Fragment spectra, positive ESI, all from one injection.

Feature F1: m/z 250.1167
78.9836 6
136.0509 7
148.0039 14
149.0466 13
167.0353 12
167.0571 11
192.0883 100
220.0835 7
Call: Ion C10H17N3NaO3+, likely [M+Na]+ of C10H17N3O3; structure open. Class: Carboxylic acids and derivatives. This ion alone may not settle the call. Confidence 0.90. Elutes at 2.4 min.
Annotated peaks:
136.0509 C6H6N3O+ (C4H11NaO2 lost)
149.0466 C8H7NO2+•
192.0883 C10H12N2O2+•

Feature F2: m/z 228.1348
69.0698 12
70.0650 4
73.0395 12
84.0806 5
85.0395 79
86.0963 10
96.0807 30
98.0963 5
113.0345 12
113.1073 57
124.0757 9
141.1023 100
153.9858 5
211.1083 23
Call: Ion C10H18N3O3+, likely [M+H]+ of C10H17N3O3; structure open. Class: Carboxylic acids and derivatives. Confidence 0.96. Elutes at 2.4 min.
Candidates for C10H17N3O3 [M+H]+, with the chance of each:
Cordycedipeptide A, CCC(C)C1NC(=O)C(CC(N)=O)NC1=O: 0.38
CC(C)CC1NC(=O)C(CC(N)=O)NC1=O: 0.18
something else: 0.44
Annotated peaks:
69.0698 C5H9+ (C5H9N3O3 lost)
70.0650 C4H8N+ (C6H10N2O3 lost)
73.0395 C2H5N2O+ (C8H13NO2 lost)
84.0806 C5H10N+ (C5H8N2O3 lost)
85.0395 C3H5N2O+ (C7H13NO2 lost)
86.0963 C5H12N+ (C5H6N2O3 lost)
96.0807 C6H10N+ (C4H8N2O3 lost)
98.0963 C6H12N+ (C4H6N2O3 lost)
113.0345 C4H5N2O2+ (C6H13NO lost)
113.1073 C6H13N2+ (C4H5NO3 lost)
124.0757 C7H10NO+ (C3H8N2O2 lost)
141.1023 C7H13N2O+ (C3H5NO2 lost)
211.1083 C10H15N2O3+ (NH3 lost)

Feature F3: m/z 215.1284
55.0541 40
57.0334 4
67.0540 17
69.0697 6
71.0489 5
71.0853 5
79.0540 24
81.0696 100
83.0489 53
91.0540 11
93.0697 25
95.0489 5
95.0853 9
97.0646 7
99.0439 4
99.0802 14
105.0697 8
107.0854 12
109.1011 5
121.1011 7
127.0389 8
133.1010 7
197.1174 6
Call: Ion C11H19O4+, likely [M+H]+ of C11H18O4; structure open. Confidence 0.96. Elutes at 2.4 min.
Annotated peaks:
55.0541 C4H7+ (C7H12O4 lost)
57.0334 C3H5O+ (C8H14O3 lost)
67.0540 C5H7+ (C6H12O4 lost)
69.0697 C5H9+ (C6H10O4 lost)
71.0489 C4H7O+ (C7H12O3 lost)
71.0853 C5H11+ (C6H8O4 lost)
79.0540 C6H7+ (C5H12O4 lost)
81.0696 C6H9+ (C5H10O4 lost)
83.0489 C5H7O+ (C6H12O3 lost)
91.0540 C7H7+ (C4H12O4 lost)
93.0697 C7H9+ (C4H10O4 lost)
95.0489 C6H7O+ (C5H12O3 lost)
95.0853 C7H11+ (C4H8O4 lost)
97.0646 C6H9O+ (C5H10O3 lost)
99.0439 C5H7O2+ (C6H12O2 lost)
99.0802 C6H11O+ (C5H8O3 lost)
105.0697 C8H9+ (C3H10O4 lost)
107.0854 C8H11+ (C3H8O4 lost)
109.1011 C8H13+ (C3H6O4 lost)
121.1011 C9H13+ (C2H6O4 lost)
127.0389 C6H7O3+ (C5H12O lost)
133.1010 C10H13+ (CH6O4 lost)
197.1174 C11H17O3+ (H2O lost)

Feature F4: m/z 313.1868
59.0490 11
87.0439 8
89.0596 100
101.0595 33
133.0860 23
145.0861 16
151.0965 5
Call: Ion C13H29O8+, likely [M+H]+ of C13H28O8; structure open. Class: Glycerolipids. Confidence 0.97. Elutes at 2.4 min.
Candidates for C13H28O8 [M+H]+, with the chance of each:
OCCOCCOCCOCC(O)COCCOCCO (in silico): 0.13
OCCOCCOCCOCC(CO)OCCOCCO: 0.08
OCCOCCOCC(COCCO)OCCOCCO: 0.04
pentaerythritol ethoxylate (3/4 EO/OH), OCCOCC(COCCO)(COCCO)COCCO: 0.03
something else: 0.72
Annotated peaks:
59.0490 C3H7O+
87.0439 C4H7O2+
89.0596 C4H9O2+
101.0595 C5H9O2+
133.0860 C6H13O3+ (C7H16O5 lost)
145.0861 C7H13O3+ (C6H16O5 lost)
151.0965 C6H15O4+ (C7H14O4 lost)

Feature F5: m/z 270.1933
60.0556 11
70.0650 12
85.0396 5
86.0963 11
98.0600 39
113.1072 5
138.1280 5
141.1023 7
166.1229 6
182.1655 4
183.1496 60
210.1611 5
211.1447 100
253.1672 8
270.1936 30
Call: Ion C12H24N5O2+, likely [M+H]+ of C12H23N5O2; structure open. Class: Carboxylic acids and derivatives. Confidence 1.00. Elutes at 2.4 min.
Candidates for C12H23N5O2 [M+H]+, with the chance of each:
cyclo(L-Leu-Arg), CC(C)CC1NC(=O)C(CCCNC(=N)N)NC1=O: 0.44
CCC(C)C1NC(=O)C(CCCNC(=N)N)NC1=O (in silico): 0.07
something else: 0.49
Annotated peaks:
70.0650 C4H8N+
85.0396 C3H5N2O+ (C9H19N3O lost)
86.0963 C5H12N+ (C7H12N4O2 lost)
98.0600 C5H8NO+ (C7H16N4O lost)
113.1072 C6H13N2+ (C6H11N3O2 lost)
138.1280 C9H16N+ (C3H8N4O2 lost)
141.1023 C7H13N2O+ (C5H11N3O lost)
166.1229 C10H16NO+ (C2H8N4O lost)
182.1655 C10H20N3+ (C2H4N2O2 lost)
183.1496 C10H19N2O+ (C2H5N3O lost)
211.1447 C11H19N2O2+ (CH5N3 lost)
270.1936 precursor

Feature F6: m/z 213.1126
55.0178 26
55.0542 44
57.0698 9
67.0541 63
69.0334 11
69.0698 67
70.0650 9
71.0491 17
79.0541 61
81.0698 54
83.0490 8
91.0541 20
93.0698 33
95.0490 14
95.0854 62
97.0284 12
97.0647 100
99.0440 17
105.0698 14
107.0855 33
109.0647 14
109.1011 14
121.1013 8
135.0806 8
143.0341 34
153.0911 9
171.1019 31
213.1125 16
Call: The ion is C11H17O4+. Confidence 1.00. Elutes at 2.4 min.
Annotated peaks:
55.0178 C3H3O+ (C8H14O3 lost)
55.0542 C4H7+ (C7H10O4 lost)
57.0698 C4H9+ (C7H8O4 lost)
67.0541 C5H7+ (C6H10O4 lost)
69.0334 C4H5O+ (C7H12O3 lost)
69.0698 C5H9+ (C6H8O4 lost)
71.0491 C4H7O+ (C7H10O3 lost)
79.0541 C6H7+ (C5H10O4 lost)
81.0698 C6H9+ (C5H8O4 lost)
83.0490 C5H7O+ (C6H10O3 lost)
91.0541 C7H7+ (C4H10O4 lost)
93.0698 C7H9+ (C4H8O4 lost)
95.0490 C6H7O+ (C5H10O3 lost)
95.0854 C7H11+ (C4H6O4 lost)
97.0284 C5H5O2+ (C6H12O2 lost)
97.0647 C6H9O+ (C5H8O3 lost)
99.0440 C5H7O2+ (C6H10O2 lost)
105.0698 C8H9+ (C3H8O4 lost)
107.0855 C8H11+ (C3H6O4 lost)
109.0647 C7H9O+ (C4H8O3 lost)
109.1011 C8H13+ (C3H4O4 lost)
121.1013 C9H13+ (C2H4O4 lost)
135.0806 C9H11O+ (C2H6O3 lost)
143.0341 C6H7O4+ (C5H10 lost)
153.0911 C9H13O2+ (C2H4O2 lost)
171.1019 C9H15O3+ (C2H2O lost)
213.1125 precursor

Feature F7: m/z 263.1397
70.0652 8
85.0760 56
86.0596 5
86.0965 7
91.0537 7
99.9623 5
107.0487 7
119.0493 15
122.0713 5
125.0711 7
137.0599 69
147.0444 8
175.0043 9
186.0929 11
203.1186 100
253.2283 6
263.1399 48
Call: Tentative composition C14H19N2O3+. Confidence 0.80. Elutes at 2.5 min.
Annotated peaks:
70.0652 C4H8N+ (C10H11NO3 lost)
85.0760 C4H9N2+ (C10H10O3 lost)
86.0596 C4H8NO+ (C10H11NO2 lost)
86.0965 C5H12N+ (C9H7NO3 lost)
91.0537 C7H7+ (C7H12N2O3 lost)
107.0487 C7H7O+ (C7H12N2O2 lost)
119.0493 C8H7O+ (C6H12N2O2 lost)
125.0711 C6H9N2O+ (C8H10O2 lost)
137.0599 C8H9O2+ (C6H10N2O lost)
147.0444 C9H7O2+ (C5H12N2O lost)
203.1186 C12H15N2O+ (C2H4O2 lost)
263.1399 precursor

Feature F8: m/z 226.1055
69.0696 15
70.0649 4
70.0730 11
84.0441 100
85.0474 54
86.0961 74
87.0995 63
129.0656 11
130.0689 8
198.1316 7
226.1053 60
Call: Ion C9H17NNaO4+, likely [M+Na]+ of C9H17NO4; structure open. Class: Carboxylic acids and derivatives. This ion alone may not settle the call. Confidence 0.93. Elutes at 2.5 min.
Annotated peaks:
69.0696 C5H9+ (C4H8NNaO4 lost)
70.0649 C4H8N+ (C5H9NaO4 lost)
84.0441 C4H6NO+ (C5H11NaO3 lost)
86.0961 C5H12N+ (C4H5NaO4 lost)
226.1053 precursor

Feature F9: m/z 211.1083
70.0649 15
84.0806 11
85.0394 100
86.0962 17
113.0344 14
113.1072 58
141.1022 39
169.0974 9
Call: The ion is C10H15N2O3+. Class: Carboxylic acids and derivatives. Confidence 0.99. Elutes at 2.5 min.
Annotated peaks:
70.0649 C4H8N+ (C6H7NO3 lost)
84.0806 C5H10N+ (C5H5NO3 lost)
85.0394 C3H5N2O+ (C7H10O2 lost)
86.0962 C5H12N+ (C5H3NO3 lost)
113.0344 C4H5N2O2+ (C6H10O lost)
113.1072 C6H13N2+ (C4H2O3 lost)
141.1022 C7H13N2O+ (C3H2O2 lost)
169.0974 C8H13N2O2+ (C2H2O lost)

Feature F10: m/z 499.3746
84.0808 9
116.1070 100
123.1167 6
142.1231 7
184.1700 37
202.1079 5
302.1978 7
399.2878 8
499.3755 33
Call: Ion C27H51N2O6+, likely [M+H]+ of C27H50N2O6; structure open. Confidence 0.94. Elutes at 2.5 min.
Annotated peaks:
84.0808 C5H10N+
116.1070 C6H14NO+
123.1167 C9H15+
142.1231 C8H16NO+
184.1700 C11H22NO+
202.1079 C9H16NO4+
399.2878 C26H39O3+ (CH12N2O3 lost)
499.3755 precursor

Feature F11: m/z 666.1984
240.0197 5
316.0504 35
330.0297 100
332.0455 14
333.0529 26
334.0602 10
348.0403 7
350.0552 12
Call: Unassigned. Elutes at 2.6 min.

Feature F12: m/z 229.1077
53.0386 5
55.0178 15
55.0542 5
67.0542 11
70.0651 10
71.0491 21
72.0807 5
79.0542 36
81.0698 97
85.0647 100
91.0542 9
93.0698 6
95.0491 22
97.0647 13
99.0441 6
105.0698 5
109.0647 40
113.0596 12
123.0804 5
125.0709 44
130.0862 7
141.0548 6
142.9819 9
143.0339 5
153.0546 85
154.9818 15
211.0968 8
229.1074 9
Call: Ion C11H17O5+, likely [M+H]+ of C11H16O5; structure open. Confidence 0.97. Elutes at 2.7 min.
Annotated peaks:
53.0386 C4H5+ (C7H12O5 lost)
55.0178 C3H3O+ (C8H14O4 lost)
55.0542 C4H7+ (C7H10O5 lost)
67.0542 C5H7+ (C6H10O5 lost)
71.0491 C4H7O+ (C7H10O4 lost)
79.0542 C6H7+ (C5H10O5 lost)
81.0698 C6H9+ (C5H8O5 lost)
85.0647 C5H9O+ (C6H8O4 lost)
91.0542 C7H7+ (C4H10O5 lost)
93.0698 C7H9+ (C4H8O5 lost)
95.0491 C6H7O+ (C5H10O4 lost)
97.0647 C6H9O+ (C5H8O4 lost)
99.0441 C5H7O2+ (C6H10O3 lost)
105.0698 C8H9+ (C3H8O5 lost)
109.0647 C7H9O+ (C4H8O4 lost)
113.0596 C6H9O2+ (C5H8O3 lost)
123.0804 C8H11O+ (C3H6O4 lost)
141.0548 C7H9O3+ (C4H8O2 lost)
143.0339 C6H7O4+ (C5H10O lost)
153.0546 C8H9O3+ (C3H8O2 lost)
211.0968 C11H15O4+ (H2O lost)
229.1074 precursor

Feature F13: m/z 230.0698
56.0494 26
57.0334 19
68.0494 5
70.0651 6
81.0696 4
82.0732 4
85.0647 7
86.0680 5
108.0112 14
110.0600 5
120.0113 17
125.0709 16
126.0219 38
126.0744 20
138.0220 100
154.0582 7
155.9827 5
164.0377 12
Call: Ion C6H16NO6S+, likely [M+H]+ of C6H15NO6S; structure open. Class: Organic sulfonic acids and derivatives. Confidence 0.96. Elutes at 2.7 min.
Candidates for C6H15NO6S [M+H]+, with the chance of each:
TES, O=S(=O)(O)CCNC(CO)(CO)CO: 0.21
something else: 0.79
Annotated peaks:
56.0494 C3H6N+ (C3H10O6S lost)
57.0334 C3H5O+ (C3H11NO5S lost)
68.0494 C4H6N+ (C2H10O6S lost)
70.0651 C4H8N+ (C2H8O6S lost)
81.0696 C6H9+ (H7NO6S lost)
85.0647 C5H9O+ (CH7NO5S lost)
108.0112 C2H6NO2S+ (C4H10O4 lost)
110.0600 C6H8NO+ (H8O5S lost)
120.0113 C3H6NO2S+ (C3H10O4 lost)
126.0219 C2H8NO3S+ (C4H8O3 lost)
138.0220 C3H8NO3S+ (C3H8O3 lost)
164.0377 C5H10NO3S+ (CH6O3 lost)

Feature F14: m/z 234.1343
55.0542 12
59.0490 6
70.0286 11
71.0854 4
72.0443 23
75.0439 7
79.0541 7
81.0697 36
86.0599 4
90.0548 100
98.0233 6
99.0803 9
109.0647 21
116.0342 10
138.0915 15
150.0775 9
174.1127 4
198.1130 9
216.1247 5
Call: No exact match. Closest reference: pantothenic acid, CC(C)(CO)C(O)C(=O)NCCC(=O)O ([M+H]+ 220.1179), shifted by +14.0157 (+CH2). That gives C10H19NO5 ([M+H]+). Suggests one more CH2 (methylated form or homolog). The link is tentative. Elutes at 2.7 min.
Annotated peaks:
55.0542 C4H7+ (C6H13NO5 lost)
59.0490 C3H7O+ (C7H13NO4 lost)
70.0286 C3H4NO+ (C7H16O4 lost)
71.0854 C5H11+ (C5H9NO5 lost)
72.0443 C3H6NO+ (C7H14O4 lost)
75.0439 C3H7O2+ (C7H13NO3 lost)
79.0541 C6H7+ (C4H13NO5 lost)
81.0697 C6H9+ (C4H11NO5 lost)
86.0599 C4H8NO+ (C6H12O4 lost)
90.0548 C3H8NO2+ (C7H12O3 lost)
98.0233 C4H4NO2+ (C6H16O3 lost)
99.0803 C6H11O+ (C4H9NO4 lost)
109.0647 C7H9O+ (C3H11NO4 lost)
116.0342 C4H6NO3+ (C6H14O2 lost)
138.0915 C8H12NO+ (C2H8O4 lost)
198.1130 C10H16NO3+ (2 H2O lost)

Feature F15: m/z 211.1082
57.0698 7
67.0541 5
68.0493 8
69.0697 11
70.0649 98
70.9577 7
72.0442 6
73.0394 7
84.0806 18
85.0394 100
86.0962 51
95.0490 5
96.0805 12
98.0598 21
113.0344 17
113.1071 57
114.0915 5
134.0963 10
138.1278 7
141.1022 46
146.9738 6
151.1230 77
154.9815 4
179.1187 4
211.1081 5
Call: Ion C10H15N2O3+, likely [M+H]+ of C10H14N2O3; structure open. Class: Carboxylic acids and derivatives. Confidence 0.94. Elutes at 2.7 min.
Candidates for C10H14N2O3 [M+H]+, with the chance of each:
CC(=O)N1C(=O)C2CCCN2C(=O)C1C: 0.06
Cyclic-Pro-hyp, O=C1C2CC(O)CN2C(=O)C2CCCN12: 0.04
something else: 0.90
Annotated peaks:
57.0698 C4H9+ (C6H6N2O3 lost)
67.0541 C5H7+ (C5H8N2O3 lost)
68.0493 C4H6N+ (C6H9NO3 lost)
69.0697 C5H9+ (C5H6N2O3 lost)
70.0649 C4H8N+ (C6H7NO3 lost)
72.0442 C3H6NO+ (C7H9NO2 lost)
73.0394 C2H5N2O+ (C8H10O2 lost)
84.0806 C5H10N+ (C5H5NO3 lost)
85.0394 C3H5N2O+ (C7H10O2 lost)
86.0962 C5H12N+ (C5H3NO3 lost)
95.0490 C6H7O+ (C4H8N2O2 lost)
96.0805 C6H10N+ (C4H5NO3 lost)
98.0598 C5H8NO+ (C5H7NO2 lost)
113.0344 C4H5N2O2+ (C6H10O lost)
113.1071 C6H13N2+ (C4H2O3 lost)
114.0915 C6H12NO+ (C4H3NO2 lost)
134.0963 C9H12N+ (CH3NO3 lost)
141.1022 C7H13N2O+ (C3H2O2 lost)
211.1081 precursor

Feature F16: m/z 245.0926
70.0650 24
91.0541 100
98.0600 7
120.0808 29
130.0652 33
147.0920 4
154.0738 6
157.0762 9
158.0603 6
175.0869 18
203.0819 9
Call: Ion C13H13N2O3+, likely [M+H]+ of C13H12N2O3; structure open. Confidence 0.72. Elutes at 2.7 min.
Candidates, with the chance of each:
1-acetyl-3-benzylidenepiperazine-2,5-dione, CC(=O)N1CC(=O)NC(=Cc2ccccc2)C1=O as [M+H]+: 0.18
O=C(O)CC1NC(=O)C(Cc2ccccc2)NC1=O as [M+H-H2O]+: 0.11
something else: 0.71
Annotated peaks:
70.0650 C4H8N+ (C9H5NO3 lost)
91.0541 C7H7+ (C6H6N2O3 lost)
98.0600 C5H8NO+ (C8H5NO2 lost)
120.0808 C8H10N+ (C5H3NO3 lost)
130.0652 C9H8N+ (C4H5NO3 lost)
147.0920 C9H11N2+ (C4H2O3 lost)
157.0762 C10H9N2+ (C3H4O3 lost)
158.0603 C10H8NO+ (C3H5NO2 lost)
175.0869 C10H11N2O+ (C3H2O2 lost)
203.0819 C11H11N2O2+ (C2H2O lost)

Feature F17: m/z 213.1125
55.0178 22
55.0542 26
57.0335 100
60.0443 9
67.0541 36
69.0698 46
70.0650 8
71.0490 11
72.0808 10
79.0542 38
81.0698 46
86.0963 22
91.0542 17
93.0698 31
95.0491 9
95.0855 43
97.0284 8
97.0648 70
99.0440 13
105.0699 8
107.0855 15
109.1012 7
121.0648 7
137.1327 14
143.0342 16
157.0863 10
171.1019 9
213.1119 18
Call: Level 4: C11H17O4+. Elutes at 2.8 min.
Annotated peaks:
55.0178 C3H3O+ (C8H14O3 lost)
55.0542 C4H7+ (C7H10O4 lost)
57.0335 C3H5O+ (C8H12O3 lost)
67.0541 C5H7+ (C6H10O4 lost)
69.0698 C5H9+ (C6H8O4 lost)
71.0490 C4H7O+ (C7H10O3 lost)
79.0542 C6H7+ (C5H10O4 lost)
81.0698 C6H9+ (C5H8O4 lost)
91.0542 C7H7+ (C4H10O4 lost)
93.0698 C7H9+ (C4H8O4 lost)
95.0491 C6H7O+ (C5H10O3 lost)
95.0855 C7H11+ (C4H6O4 lost)
97.0284 C5H5O2+ (C6H12O2 lost)
97.0648 C6H9O+ (C5H8O3 lost)
99.0440 C5H7O2+ (C6H10O2 lost)
105.0699 C8H9+ (C3H8O4 lost)
107.0855 C8H11+ (C3H6O4 lost)
109.1012 C8H13+ (C3H4O4 lost)
121.0648 C8H9O+ (C3H8O3 lost)
143.0342 C6H7O4+ (C5H10 lost)
157.0863 C8H13O3+ (C3H4O lost)
171.1019 C9H15O3+ (C2H2O lost)
213.1119 precursor

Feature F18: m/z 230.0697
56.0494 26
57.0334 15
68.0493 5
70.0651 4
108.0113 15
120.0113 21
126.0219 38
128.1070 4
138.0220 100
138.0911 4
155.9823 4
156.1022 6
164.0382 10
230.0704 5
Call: Ion C6H16NO6S+, likely [M+H]+ of C6H15NO6S; structure open. Class: Organic sulfonic acids and derivatives. Confidence 0.99. Elutes at 2.8 min.
Candidates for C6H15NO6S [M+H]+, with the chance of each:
TES, O=S(=O)(O)CCNC(CO)(CO)CO: 0.22
something else: 0.78
Annotated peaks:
56.0494 C3H6N+ (C3H10O6S lost)
57.0334 C3H5O+ (C3H11NO5S lost)
68.0493 C4H6N+ (C2H10O6S lost)
70.0651 C4H8N+ (C2H8O6S lost)
108.0113 C2H6NO2S+ (C4H10O4 lost)
120.0113 C3H6NO2S+ (C3H10O4 lost)
126.0219 C2H8NO3S+ (C4H8O3 lost)
138.0220 C3H8NO3S+ (C3H8O3 lost)
164.0382 C5H10NO3S+ (CH6O3 lost)
230.0704 precursor

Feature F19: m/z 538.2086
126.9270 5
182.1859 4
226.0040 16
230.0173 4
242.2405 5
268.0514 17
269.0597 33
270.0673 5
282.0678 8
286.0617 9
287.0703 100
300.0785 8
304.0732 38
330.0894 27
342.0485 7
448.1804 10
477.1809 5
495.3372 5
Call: Unknown. Elutes at 2.8 min.

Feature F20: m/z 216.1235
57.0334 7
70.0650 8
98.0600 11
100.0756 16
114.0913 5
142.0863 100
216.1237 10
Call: The ion is C10H18NO4+. Confidence 0.99. Elutes at 2.9 min.
Annotated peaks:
57.0334 C3H5O+ (C7H13NO3 lost)
70.0650 C4H8N+ (C6H10O4 lost)
98.0600 C5H8NO+ (C5H10O3 lost)
100.0756 C5H10NO+ (C5H8O3 lost)
114.0913 C6H12NO+ (C4H6O3 lost)
142.0863 C7H12NO2+ (C3H6O2 lost)
216.1237 precursor

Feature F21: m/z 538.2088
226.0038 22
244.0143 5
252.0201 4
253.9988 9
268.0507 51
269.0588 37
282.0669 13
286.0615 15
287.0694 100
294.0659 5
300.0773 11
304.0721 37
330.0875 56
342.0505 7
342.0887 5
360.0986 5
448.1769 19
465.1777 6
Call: Not annotated. Elutes at 2.9 min.

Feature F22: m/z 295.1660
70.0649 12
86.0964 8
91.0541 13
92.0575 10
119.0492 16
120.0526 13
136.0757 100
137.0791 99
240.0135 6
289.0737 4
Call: H-Tyr-Leu-OH, CC(C)CC(NC(=O)C(N)Cc1ccc(O)cc1)C(=O)O or a close isomer (C15H22N2O4, [M+H]+). Class: Carboxylic acids and derivatives. Confidence 0.91. Elutes at 3.0 min.
Candidates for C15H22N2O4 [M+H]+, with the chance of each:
H-Tyr-Leu-OH, CC(C)CC(NC(=O)C(N)Cc1ccc(O)cc1)C(=O)O: 0.39
H-Tyr-Ile-OH, CCC(C)C(NC(=O)C(N)Cc1ccc(O)cc1)C(=O)O: 0.09
something else: 0.52
Annotated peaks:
70.0649 C4H8N+
86.0964 C5H12N+
91.0541 C7H7+
119.0492 C8H7O+ (C7H16N2O3 lost)
136.0757 C8H10NO+ (C7H13NO3 lost)

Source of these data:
Sample origin: Streptomyces coelicolor
MS platform: Orbitrap ID-X
Preparation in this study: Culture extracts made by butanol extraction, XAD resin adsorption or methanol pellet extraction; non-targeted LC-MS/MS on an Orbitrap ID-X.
Run details: extract: butanol; method: Orbitrap ID-X LC-MS/MS
Project: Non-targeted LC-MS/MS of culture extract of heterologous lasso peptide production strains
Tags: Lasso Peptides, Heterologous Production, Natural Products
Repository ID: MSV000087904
